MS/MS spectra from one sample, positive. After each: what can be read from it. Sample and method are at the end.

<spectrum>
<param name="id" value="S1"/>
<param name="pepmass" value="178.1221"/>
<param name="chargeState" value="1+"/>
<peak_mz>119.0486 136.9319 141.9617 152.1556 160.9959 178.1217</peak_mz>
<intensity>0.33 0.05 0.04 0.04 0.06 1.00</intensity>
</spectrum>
Ion formula C11H16NO+; adduct and structure open. Estimated probability 0.97. Elutes at 4.9 min.
Annotated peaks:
m/z 178.1217 C11H16NO+ precursor
m/z 119.0486 C8H7O+ (loss of C3H9N)

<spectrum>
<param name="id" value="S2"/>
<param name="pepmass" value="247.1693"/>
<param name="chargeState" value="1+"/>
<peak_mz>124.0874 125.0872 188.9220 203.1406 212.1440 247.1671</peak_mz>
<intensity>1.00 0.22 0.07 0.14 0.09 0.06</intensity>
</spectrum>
Ion formula C16H23O2+; adduct and structure open. Estimated probability 0.94. Elutes at 6.2 min.

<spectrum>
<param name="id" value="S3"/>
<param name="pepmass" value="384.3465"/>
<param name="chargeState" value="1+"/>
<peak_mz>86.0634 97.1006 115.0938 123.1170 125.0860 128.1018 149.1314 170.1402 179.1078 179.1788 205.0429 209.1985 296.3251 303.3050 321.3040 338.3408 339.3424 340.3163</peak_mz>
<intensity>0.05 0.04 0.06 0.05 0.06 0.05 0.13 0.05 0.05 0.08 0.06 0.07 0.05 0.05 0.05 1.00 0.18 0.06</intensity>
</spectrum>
Ion formula C23H46NO3+; adduct and structure open. Estimated probability 0.95. Elutes at 7.7 min.
Chance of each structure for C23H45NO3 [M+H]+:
2-(octadecylamino)-5-oxopentanoic acid, CCCCCCCCCCCCCCCCCCNC(CCC=O)C(=O)O, p=11%
none of these, p=89%
Annotated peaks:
m/z 338.3408 C22H44NO+ (loss of CH2O2)
m/z 303.3050 C22H39+ (loss of CH7NO3)
m/z 179.1788 C13H23+
m/z 149.1314 C11H17+
m/z 123.1170 C9H15+
m/z 97.1006 C7H13+

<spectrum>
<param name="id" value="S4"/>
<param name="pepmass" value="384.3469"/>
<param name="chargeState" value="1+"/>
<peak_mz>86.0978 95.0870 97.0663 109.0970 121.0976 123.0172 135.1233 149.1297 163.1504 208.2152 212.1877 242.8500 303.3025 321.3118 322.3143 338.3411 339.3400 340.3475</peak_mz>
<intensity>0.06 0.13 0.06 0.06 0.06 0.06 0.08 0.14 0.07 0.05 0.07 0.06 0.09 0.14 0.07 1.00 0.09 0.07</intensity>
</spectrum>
Ion formula C23H46NO3+; adduct and structure open. Estimated probability 1.00. Elutes at 7.7 min.
Annotated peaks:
m/z 338.3411 C22H44NO+ (loss of CH2O2)
m/z 303.3025 C22H39+ (loss of CH7NO3)

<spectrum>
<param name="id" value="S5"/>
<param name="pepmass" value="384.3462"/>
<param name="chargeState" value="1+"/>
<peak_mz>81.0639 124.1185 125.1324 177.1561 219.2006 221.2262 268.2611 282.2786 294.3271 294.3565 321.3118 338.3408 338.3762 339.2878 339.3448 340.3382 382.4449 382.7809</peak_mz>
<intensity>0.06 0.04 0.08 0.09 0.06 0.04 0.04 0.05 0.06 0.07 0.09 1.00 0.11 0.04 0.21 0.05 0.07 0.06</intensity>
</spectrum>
Ion formula C23H46NO3+; adduct and structure open. Estimated probability 0.97. Elutes at 7.7 min.
Annotated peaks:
m/z 339.2878 C21H39O3+ (loss of C2H7N)
m/z 338.3408 C22H44NO+ (loss of CH2O2)
m/z 282.2786 C18H36NO+
m/z 221.2262 C16H29+
m/z 125.1324 C9H17+

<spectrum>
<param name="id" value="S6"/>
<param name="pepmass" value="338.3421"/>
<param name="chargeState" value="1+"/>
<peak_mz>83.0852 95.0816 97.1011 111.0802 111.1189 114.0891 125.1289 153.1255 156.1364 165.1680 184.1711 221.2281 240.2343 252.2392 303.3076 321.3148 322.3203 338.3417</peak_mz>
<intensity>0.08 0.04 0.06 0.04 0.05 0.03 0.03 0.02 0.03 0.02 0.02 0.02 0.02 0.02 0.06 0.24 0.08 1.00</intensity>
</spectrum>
Ion formula C22H44NO+; adduct and structure open. Estimated probability 0.99. Elutes at 8.4 min.
Annotated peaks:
m/z 338.3417 C22H44NO+ precursor
m/z 321.3148 C22H41O+ (loss of NH3)
m/z 111.0802 C7H11O+
m/z 97.1011 C7H13+
m/z 83.0852 C6H11+

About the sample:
Instrument: maXis
Study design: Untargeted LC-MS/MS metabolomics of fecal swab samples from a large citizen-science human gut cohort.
Run type: blank
Study: AmericanGut3K dataset
Keywords: Fecal
